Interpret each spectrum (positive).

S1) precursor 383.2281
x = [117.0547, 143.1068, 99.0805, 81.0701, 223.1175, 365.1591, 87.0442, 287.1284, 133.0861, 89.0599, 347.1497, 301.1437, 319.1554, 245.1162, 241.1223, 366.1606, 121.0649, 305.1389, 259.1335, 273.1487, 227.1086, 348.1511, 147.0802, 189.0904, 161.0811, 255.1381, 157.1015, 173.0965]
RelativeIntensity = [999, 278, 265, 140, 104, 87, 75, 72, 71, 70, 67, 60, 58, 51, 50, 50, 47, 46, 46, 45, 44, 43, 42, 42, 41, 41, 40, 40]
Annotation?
Ion C17H35O9+, likely [M+H]+ of C17H34O9; structure open. Eluted at 317 s.
Fragment ions: 81.0701 C6H9+ | 87.0442 C4H7O2+ | 89.0599 C4H9O2+ | 99.0805 C6H11O+ | 117.0547 C5H9O3+ | 121.0649 C8H9O+ | 143.1068 C8H15O2+ | 147.0802 C10H11O+ | 157.1015 C12H13+ | 161.0811 C7H13O4+ | 173.0965 C12H13O+ | 189.0904 C12H13O2+ (loss of C5H22O7) | 223.1175 C9H19O6+ (loss of C8H16O3)

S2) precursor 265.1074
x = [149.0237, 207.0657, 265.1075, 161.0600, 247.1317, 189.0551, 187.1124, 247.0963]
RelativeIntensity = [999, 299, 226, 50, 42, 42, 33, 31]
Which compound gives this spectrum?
Ion formula C14H17O5+; adduct and structure open. Eluted at 319 s.
Fragment ions: 149.0237 C8H5O3+ (loss of C6H12O2) | 161.0600 C10H9O2+ (loss of C4H8O3) | 189.0551 C11H9O3+ (loss of C3H8O2) | 207.0657 C11H11O4+ (loss of C3H6O) | 265.1075 precursor

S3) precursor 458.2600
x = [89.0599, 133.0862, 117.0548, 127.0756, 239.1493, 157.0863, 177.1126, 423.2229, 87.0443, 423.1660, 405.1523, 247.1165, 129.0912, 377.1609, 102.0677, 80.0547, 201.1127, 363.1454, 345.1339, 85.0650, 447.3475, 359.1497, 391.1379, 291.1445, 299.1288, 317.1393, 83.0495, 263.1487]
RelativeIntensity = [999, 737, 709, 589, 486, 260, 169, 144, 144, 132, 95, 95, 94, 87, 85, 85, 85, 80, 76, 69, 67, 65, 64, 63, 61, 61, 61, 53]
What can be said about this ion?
Ion C19H40NO11+, likely [M+NH4]+ of C19H36O11; structure open. Eluted at 324 s.
Fragment ions: 83.0495 C5H7O+ | 85.0650 C5H9O+ | 87.0443 C4H7O2+ | 89.0599 C4H9O2+ | 117.0548 C5H9O3+ | 127.0756 C7H11O2+ | 129.0912 C7H13O2+ | 157.0863 C8H13O3+ | 177.1126 C8H17O4+ | 201.1127 C10H17O4+ | 239.1493 C10H23O6+ | 263.1487 C12H23O6+ (loss of C7H17NO5) | 423.2229 C19H35O10+ (loss of H2O + NH3)

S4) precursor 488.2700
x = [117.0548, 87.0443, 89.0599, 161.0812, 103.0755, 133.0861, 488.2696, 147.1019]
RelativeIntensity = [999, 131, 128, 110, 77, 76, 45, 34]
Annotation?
Ion C20H42NO12+, likely [M+NH4]+ of C20H38O12; structure open. Eluted at 328 s.
Fragment ions: 87.0443 C4H7O2+ | 89.0599 C4H9O2+ | 103.0755 C5H11O2+ | 117.0548 C5H9O3+ | 161.0812 C7H13O4+ | 488.2696 precursor
Ranked candidates for C20H38O12 [M+NH4]+: O=C(O)CCOCCOCCOCCOCCOCCOCCOCCOCCC(=O)O: 0.30 | COC(=O)COCCOCCOCCOCCOCCOCCOCCOCC(=O)OC: 0.30 | something else: 0.40

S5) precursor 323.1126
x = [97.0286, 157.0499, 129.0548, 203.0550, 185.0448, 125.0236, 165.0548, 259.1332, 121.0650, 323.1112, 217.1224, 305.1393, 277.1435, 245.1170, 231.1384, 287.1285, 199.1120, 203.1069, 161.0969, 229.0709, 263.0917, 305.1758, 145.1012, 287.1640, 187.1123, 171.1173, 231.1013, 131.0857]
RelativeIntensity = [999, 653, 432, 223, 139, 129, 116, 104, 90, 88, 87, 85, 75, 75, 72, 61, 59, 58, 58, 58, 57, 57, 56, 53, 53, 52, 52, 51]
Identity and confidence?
The ion is best explained as C16H19O7+. Eluted at 329 s.
Fragment ions: 97.0286 C5H5O2+ | 121.0650 C8H9O+ | 125.0236 C6H5O3+ (loss of C10H14O4) | 129.0548 C6H9O3+ (loss of C10H10O4) | 131.0857 C10H11+ (loss of C6H8O7) | 145.1012 C11H13+ (loss of C5H6O7) | 157.0499 C7H9O4+ (loss of C9H10O3) | 161.0969 C11H13O+ (loss of C5H6O6) | 165.0548 C9H9O3+ (loss of C7H10O4) | 171.1173 C13H15+ (loss of C3H4O7) | 185.0448 C8H9O5+ (loss of C8H10O2) | 187.1123 C13H15O+ (loss of C3H4O6) | 199.1120 C14H15O+ (loss of C2H4O6) | 203.0550 C8H11O6+ (loss of C8H8O) | 203.1069 C13H15O2+ (loss of C3H4O5) | 217.1224 C14H17O2+ (loss of C2H2O5) | 229.0709 C10H13O6+ (loss of C6H6O) | 231.1013 C14H15O3+ (loss of C2H4O4) | 245.1170 C15H17O3+ (loss of CH2O4) | 263.0917 C14H15O5+ (loss of C2H4O2) | 323.1112 precursor

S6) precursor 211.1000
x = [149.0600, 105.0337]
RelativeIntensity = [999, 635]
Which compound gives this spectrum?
No annotation. Eluted at 342 s.

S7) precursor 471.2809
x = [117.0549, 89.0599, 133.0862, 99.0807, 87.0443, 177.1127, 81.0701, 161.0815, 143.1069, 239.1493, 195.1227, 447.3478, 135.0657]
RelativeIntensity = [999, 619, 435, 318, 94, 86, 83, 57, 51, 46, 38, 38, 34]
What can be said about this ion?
Ion C21H43O11+, likely [M+H]+ of C21H42O11; structure open. Eluted at 345 s.
Fragment ions: 81.0701 C6H9+ | 87.0443 C4H7O2+ | 89.0599 C4H9O2+ | 99.0807 C6H11O+ | 117.0549 C5H9O3+ | 143.1069 C8H15O2+ | 161.0815 C7H13O4+ | 177.1127 C8H17O4+ | 239.1493 C10H23O6+

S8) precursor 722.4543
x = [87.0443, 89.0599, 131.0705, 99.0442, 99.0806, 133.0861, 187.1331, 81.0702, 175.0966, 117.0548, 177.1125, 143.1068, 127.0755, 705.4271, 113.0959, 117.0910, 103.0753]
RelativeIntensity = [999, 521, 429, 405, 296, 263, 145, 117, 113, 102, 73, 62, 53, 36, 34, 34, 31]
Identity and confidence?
Ion C32H68NO16+, likely [M+NH4]+ of C32H64O16; structure open. Eluted at 386 s.
Fragment ions: 81.0702 C6H9+ | 87.0443 C4H7O2+ | 89.0599 C4H9O2+ | 99.0442 C5H7O2+ | 99.0806 C6H11O+ | 117.0548 C5H9O3+ | 127.0755 C7H11O2+ | 131.0705 C6H11O3+ | 143.1068 C8H15O2+ | 175.0966 C8H15O4+ | 177.1125 C8H17O4+ | 187.1331 C10H19O3+

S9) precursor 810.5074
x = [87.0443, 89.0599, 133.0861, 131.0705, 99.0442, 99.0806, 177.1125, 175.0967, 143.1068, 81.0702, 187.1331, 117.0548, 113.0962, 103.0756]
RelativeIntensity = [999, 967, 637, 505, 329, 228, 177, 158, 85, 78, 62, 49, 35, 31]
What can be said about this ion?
Ion C36H76NO18+, likely [M+NH4]+ of C36H72O18; structure open. Eluted at 402 s.
Fragment ions: 81.0702 C6H9+ | 87.0443 C4H7O2+ | 89.0599 C4H9O2+ | 99.0442 C5H7O2+ | 99.0806 C6H11O+ | 117.0548 C5H9O3+ | 131.0705 C6H11O3+ | 143.1068 C8H15O2+ | 175.0967 C8H15O4+ | 177.1125 C8H17O4+ | 187.1331 C10H19O3+

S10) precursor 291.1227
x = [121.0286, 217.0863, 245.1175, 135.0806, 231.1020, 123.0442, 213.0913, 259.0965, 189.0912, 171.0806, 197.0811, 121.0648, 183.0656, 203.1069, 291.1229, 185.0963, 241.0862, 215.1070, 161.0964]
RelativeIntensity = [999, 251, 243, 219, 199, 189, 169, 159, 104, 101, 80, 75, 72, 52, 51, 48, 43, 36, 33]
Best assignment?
Ion formula C16H19O5+; adduct and structure open. Eluted at 411 s.
Fragment ions: 121.0286 C7H5O2+ (loss of C9H14O3) | 121.0648 C8H9O+ (loss of C8H10O4) | 123.0442 C7H7O2+ (loss of C9H12O3) | 135.0806 C9H11O+ (loss of C7H8O4) | 171.0806 C12H11O+ (loss of C4H8O4) | 183.0656 C9H11O4+ (loss of C7H8O) | 185.0963 C13H13O+ (loss of C3H6O4) | 189.0912 C12H13O2+ (loss of C4H6O3) | 197.0811 C10H13O4+ (loss of C6H6O) | 203.1069 C13H15O2+ (loss of C3H4O3) | 213.0913 C14H13O2+ (loss of C2H6O3) | 217.0863 C13H13O3+ (loss of C3H6O2) | 231.1020 C14H15O3+ (loss of C2H4O2) | 241.0862 C15H13O3+ (loss of CH6O2) | 245.1175 C15H17O3+ (loss of CH2O2) | 259.0965 C15H15O4+ (loss of CH4O) | 291.1229 precursor

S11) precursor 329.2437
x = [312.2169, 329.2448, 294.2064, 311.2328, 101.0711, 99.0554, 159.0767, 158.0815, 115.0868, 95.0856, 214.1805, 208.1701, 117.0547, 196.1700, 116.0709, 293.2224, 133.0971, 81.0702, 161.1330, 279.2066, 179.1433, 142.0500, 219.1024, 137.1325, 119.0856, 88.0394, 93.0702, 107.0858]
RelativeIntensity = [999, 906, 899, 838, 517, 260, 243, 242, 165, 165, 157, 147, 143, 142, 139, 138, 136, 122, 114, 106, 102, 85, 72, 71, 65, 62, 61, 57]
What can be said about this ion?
Ion formula C17H33N2O4+; adduct and structure open. Eluted at 422 s.
Fragment ions: 81.0702 C6H9+ | 88.0394 C3H6NO2+ | 93.0702 C7H9+ | 95.0856 C7H11+ | 99.0554 C4H7N2O+ | 101.0711 C4H9N2O+ | 107.0858 C8H11+ | 115.0868 C5H11N2O+ | 116.0709 C5H10NO2+ | 117.0547 C5H9O3+ | 119.0856 C9H11+ | 137.1325 C10H17+ (loss of C7H16N2O4) | 142.0500 C6H8NO3+ (loss of C11H25NO) | 158.0815 C7H12NO3+ (loss of C10H21NO) | 159.0767 C6H11N2O3+ (loss of C11H22O) | 161.1330 C12H17+ (loss of C5H16N2O4) | 179.1433 C12H19O+ (loss of C5H14N2O3) | 196.1700 C12H22NO+ (loss of C5H11NO3) | 208.1701 C13H22NO+ (loss of C4H11NO3) | 214.1805 C12H24NO2+ (loss of C5H9NO2) | 279.2066 C16H27N2O2+ (loss of CH6O2) | 293.2224 C17H29N2O2+ (loss of 2 H2O) | 294.2064 C17H28NO3+ (loss of H2O + NH3) | 311.2328 C17H31N2O3+ (loss of H2O) | 312.2169 C17H30NO4+ (loss of NH3) | 329.2448 precursor

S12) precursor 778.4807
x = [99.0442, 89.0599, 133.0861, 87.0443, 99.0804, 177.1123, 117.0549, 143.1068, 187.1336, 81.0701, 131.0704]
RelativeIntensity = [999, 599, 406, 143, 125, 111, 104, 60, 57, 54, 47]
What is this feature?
Ion C35H72NO17+, likely [M+NH4]+ of C35H68O17; structure open. Eluted at 422 s.
Fragment ions: 81.0701 C6H9+ | 87.0443 C4H7O2+ | 89.0599 C4H9O2+ | 99.0442 C5H7O2+ | 99.0804 C6H11O+ | 117.0549 C5H9O3+ | 131.0704 C6H11O3+ | 143.1068 C8H15O2+ | 177.1123 C8H17O4+ | 187.1336 C10H19O3+
Ranked candidates for C35H68O17 [M+NH4]+: C#CCOCCOCCOCCOCCOCCOCCOCCOCCOCCOCCOCCOCCOCCOCCOCCOCCO: 0.16 | something else: 0.84

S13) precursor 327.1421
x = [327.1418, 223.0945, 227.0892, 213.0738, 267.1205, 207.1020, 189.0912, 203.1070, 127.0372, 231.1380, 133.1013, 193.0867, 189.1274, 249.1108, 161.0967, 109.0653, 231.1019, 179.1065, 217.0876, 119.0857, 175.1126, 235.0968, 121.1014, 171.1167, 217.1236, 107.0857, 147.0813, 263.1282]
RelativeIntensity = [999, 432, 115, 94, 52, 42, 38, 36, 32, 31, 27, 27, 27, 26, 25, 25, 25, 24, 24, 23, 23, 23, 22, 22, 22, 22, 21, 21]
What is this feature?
Ion C14H24NaO7+, likely [M+Na]+ of C14H24O7; structure open. Eluted at 424 s.
Fragment ions: 107.0857 C8H11+ | 109.0653 C7H9O+ | 119.0857 C9H11+ | 121.1014 C9H13+ | 127.0372 C4H8NaO3+ | 147.0813 C10H11O+ (loss of C4H13NaO6) | 161.0967 C11H13O+ (loss of C3H11NaO6) | 171.1167 C13H15+ (loss of CH9NaO7) | 175.1126 C12H15O+ (loss of C2H9NaO6) | 179.1065 C11H15O2+ (loss of C3H9NaO5) | 189.0912 C12H13O2+ (loss of C2H11NaO5) | 189.1274 C13H17O+ (loss of CH7NaO6) | 193.0867 C11H13O3+ (loss of C3H11NaO4) | 203.1070 C13H15O2+ (loss of CH9NaO5) | 207.1020 C12H15O3+ (loss of C2H9NaO4) | 213.0738 C8H14NaO5+ (loss of C6H10O2) | 223.0945 C10H16NaO4+ (loss of C4H8O3) | 227.0892 C9H16NaO5+ (loss of C5H8O2) | 231.1019 C14H15O3+ (loss of H9NaO4) | 235.0968 C13H15O4+ (loss of CH9NaO3) | 249.1108 C12H18NaO4+ (loss of C2H6O3) | 267.1205 C12H20NaO5+ (loss of C2H4O2) | 327.1418 precursor

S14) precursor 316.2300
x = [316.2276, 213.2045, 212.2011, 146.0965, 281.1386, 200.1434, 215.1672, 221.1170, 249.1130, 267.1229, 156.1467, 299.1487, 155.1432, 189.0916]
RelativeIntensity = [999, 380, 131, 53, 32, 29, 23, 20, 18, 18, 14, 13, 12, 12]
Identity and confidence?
Unassigned. Eluted at 427 s.

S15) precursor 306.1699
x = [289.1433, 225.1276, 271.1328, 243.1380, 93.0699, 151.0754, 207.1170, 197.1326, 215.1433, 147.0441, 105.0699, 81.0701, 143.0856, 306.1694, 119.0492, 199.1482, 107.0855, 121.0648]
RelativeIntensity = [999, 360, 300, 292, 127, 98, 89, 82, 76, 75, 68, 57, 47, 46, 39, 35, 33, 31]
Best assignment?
Level 3: related to the [M+NH4]+ ion of 11a-Hydroxy-4,4,9-trimethyl-9-vinyl-1,2,3,4,9,10,11,11a-octahydrodibenzo[c,e]oxepine-5,7-dione, C=CC1(C)C=C2C(=O)OC(=O)C3=C(CCCC3(C)C)C2(O)CC1, with -C2H4 (-28.0313 Da). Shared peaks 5, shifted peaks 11. That gives C17H20O4 ([M+NH4]+). The scaffold is a hypothesis. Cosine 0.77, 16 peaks. Eluted at 428 s.
Fragment ions: 93.0699 C7H9+ | 105.0699 C8H9+ | 107.0855 C8H11+ (loss of C9H13NO4) | 143.0856 C11H11+ (loss of C6H13NO4) | 197.1326 C15H17+ (loss of C2H7NO4) | 207.1170 C16H15+ (loss of CH9NO4) | 225.1276 C16H17O+ (loss of CH7NO3) | 243.1380 C16H19O2+ (loss of CH5NO2) | 271.1328 C17H19O3+ (loss of H2O + NH3) | 289.1433 C17H21O4+ (loss of NH3) | 306.1694 precursor

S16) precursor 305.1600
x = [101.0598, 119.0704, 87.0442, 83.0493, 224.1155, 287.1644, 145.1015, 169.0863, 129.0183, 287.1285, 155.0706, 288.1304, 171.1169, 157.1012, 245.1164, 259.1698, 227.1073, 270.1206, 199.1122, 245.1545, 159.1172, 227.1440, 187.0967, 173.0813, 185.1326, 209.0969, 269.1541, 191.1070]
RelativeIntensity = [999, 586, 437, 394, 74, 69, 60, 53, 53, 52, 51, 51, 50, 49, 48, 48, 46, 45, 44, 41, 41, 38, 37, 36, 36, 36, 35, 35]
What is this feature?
Ion C14H25O7+, likely [M+H]+ of C14H24O7; structure open. Eluted at 428 s.
Fragment ions: 83.0493 C5H7O+ | 87.0442 C4H7O2+ | 101.0598 C5H9O2+ | 119.0704 C5H11O3+ (loss of C9H14O4) | 129.0183 C5H5O4+ (loss of C9H20O3) | 145.1015 C11H13+ (loss of C3H12O7) | 155.0706 C8H11O3+ (loss of C6H14O4) | 157.1012 C12H13+ (loss of C2H12O7) | 159.1172 C12H15+ (loss of C2H10O7) | 169.0863 C9H13O3+ (loss of C5H12O4) | 171.1169 C13H15+ (loss of CH10O7)

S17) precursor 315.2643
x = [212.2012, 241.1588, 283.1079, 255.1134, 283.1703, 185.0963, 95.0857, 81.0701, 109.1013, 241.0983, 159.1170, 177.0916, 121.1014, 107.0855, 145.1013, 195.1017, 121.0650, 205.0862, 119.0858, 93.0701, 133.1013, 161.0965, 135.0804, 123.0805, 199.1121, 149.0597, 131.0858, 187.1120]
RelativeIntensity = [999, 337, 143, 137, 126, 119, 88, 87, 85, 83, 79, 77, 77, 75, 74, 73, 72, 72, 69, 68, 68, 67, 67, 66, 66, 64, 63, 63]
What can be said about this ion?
Ion formula C17H35N2O3+; adduct and structure open. Eluted at 429 s.
Fragment ions: 81.0701 C6H9+ | 93.0701 C7H9+ | 95.0857 C7H11+ | 107.0855 C8H11+ | 109.1013 C8H13+ | 119.0858 C9H11+ (loss of C8H24N2O3) | 121.0650 C8H9O+ (loss of C9H26N2O2) | 121.1014 C9H13+ (loss of C8H22N2O3) | 123.0805 C8H11O+ (loss of C9H24N2O2) | 131.0858 C10H11+ (loss of C7H24N2O3) | 135.0804 C9H11O+ (loss of C8H24N2O2) | 145.1013 C11H13+ (loss of C6H22N2O3) | 149.0597 C9H9O2+ (loss of C8H26N2O) | 159.1170 C12H15+ (loss of C5H20N2O3) | 161.0965 C11H13O+ (loss of C6H22N2O2) | 212.2012 C13H26NO+ (loss of C4H9NO2)
Ranked candidates for C17H34N2O3 [M+H]+: 2-[3-(decanoylamino)propyl-dimethylazaniumyl]acetate, CCCCCCCCCC(=O)NCCC[N+](C)(C)CC(=O)[O-]: 0.30 | something else: 0.70

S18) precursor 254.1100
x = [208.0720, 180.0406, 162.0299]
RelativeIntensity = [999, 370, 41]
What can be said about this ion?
Unknown. Eluted at 437 s.

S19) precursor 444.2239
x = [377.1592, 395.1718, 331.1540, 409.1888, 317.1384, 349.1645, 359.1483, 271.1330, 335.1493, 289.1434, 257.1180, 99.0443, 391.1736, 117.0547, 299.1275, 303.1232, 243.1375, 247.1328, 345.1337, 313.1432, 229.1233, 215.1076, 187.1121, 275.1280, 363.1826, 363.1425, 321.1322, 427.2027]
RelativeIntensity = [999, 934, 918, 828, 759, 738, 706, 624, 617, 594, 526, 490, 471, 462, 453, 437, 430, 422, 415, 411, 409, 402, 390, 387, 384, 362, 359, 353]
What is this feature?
Ion C21H34NO9+, likely [M+NH4]+ of C21H30O9; structure open. Eluted at 438 s.
Fragment ions: 99.0443 C5H7O2+ | 117.0547 C5H9O3+ | 187.1121 C13H15O+ | 215.1076 C14H15O2+ | 229.1233 C15H17O2+ | 243.1375 C16H19O2+ | 247.1328 C15H19O3+ (loss of C6H15NO6) | 299.1275 C18H19O4+ (loss of C3H15NO5) | 313.1432 C19H21O4+ (loss of C2H13NO5) | 317.1384 C18H21O5+ (loss of C3H13NO4) | 331.1540 C19H23O5+ (loss of C2H11NO4) | 335.1493 C18H23O6+ (loss of C3H11NO3) | 345.1337 C19H21O6+ (loss of C2H13NO3) | 349.1645 C19H25O6+ (loss of C2H9NO3) | 377.1592 C20H25O7+ (loss of CH9NO2)

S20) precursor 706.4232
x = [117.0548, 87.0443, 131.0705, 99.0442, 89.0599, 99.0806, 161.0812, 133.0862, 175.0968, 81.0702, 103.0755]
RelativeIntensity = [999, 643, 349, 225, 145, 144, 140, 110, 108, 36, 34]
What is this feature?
Ion C31H64NO16+, likely [M+NH4]+ of C31H60O16; structure open. Eluted at 441 s.
Fragment ions: 87.0443 C4H7O2+ | 89.0599 C4H9O2+ | 99.0442 C5H7O2+ | 99.0806 C6H11O+ | 117.0548 C5H9O3+ | 131.0705 C6H11O3+ | 161.0812 C7H13O4+ | 175.0968 C8H15O4+
Ranked candidates for C31H60O16 [M+NH4]+: CCOC(=O)CCOCCOCCOCCOCCOCCOCCOCCOCCOCCOCCOCCOCCC(=O)OC: 0.12 | C=COCCOCCOCCOCCOCCOCCOCCOCCOCCOCCOCCOCCOCCOCCC(=O)O (in silico): 0.05 | something else: 0.83

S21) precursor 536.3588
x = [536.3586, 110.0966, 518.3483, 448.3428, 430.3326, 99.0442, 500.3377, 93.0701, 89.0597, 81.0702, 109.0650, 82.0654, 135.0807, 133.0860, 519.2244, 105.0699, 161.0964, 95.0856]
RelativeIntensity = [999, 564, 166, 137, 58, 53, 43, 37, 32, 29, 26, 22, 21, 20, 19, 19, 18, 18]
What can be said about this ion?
Ion formula C30H50NO7+; adduct and structure open. Eluted at 443 s.
Fragment ions: 81.0702 C6H9+ | 93.0701 C7H9+ | 99.0442 C5H7O2+ | 109.0650 C7H9O+ | 110.0966 C7H12N+ | 430.3326 C27H44NO3+ (loss of C3H6O4) | 448.3428 C27H46NO4+ (loss of C3H4O3) | 500.3377 C30H46NO5+ (loss of 2 H2O) | 518.3483 C30H48NO6+ (loss of H2O) | 536.3586 precursor

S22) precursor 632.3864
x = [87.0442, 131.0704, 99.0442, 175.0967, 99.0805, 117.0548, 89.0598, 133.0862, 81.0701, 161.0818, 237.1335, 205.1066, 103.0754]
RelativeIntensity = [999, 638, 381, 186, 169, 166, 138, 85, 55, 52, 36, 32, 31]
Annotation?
Ion C28H58NO14+, likely [M+NH4]+ of C28H54O14; structure open. Eluted at 453 s.
Fragment ions: 81.0701 C6H9+ | 87.0442 C4H7O2+ | 89.0598 C4H9O2+ | 99.0442 C5H7O2+ | 99.0805 C6H11O+ | 117.0548 C5H9O3+ | 131.0704 C6H11O3+ | 161.0818 C7H13O4+ | 175.0967 C8H15O4+

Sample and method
Source given for the study: environmental samples
MS platform: Q Exactive
Study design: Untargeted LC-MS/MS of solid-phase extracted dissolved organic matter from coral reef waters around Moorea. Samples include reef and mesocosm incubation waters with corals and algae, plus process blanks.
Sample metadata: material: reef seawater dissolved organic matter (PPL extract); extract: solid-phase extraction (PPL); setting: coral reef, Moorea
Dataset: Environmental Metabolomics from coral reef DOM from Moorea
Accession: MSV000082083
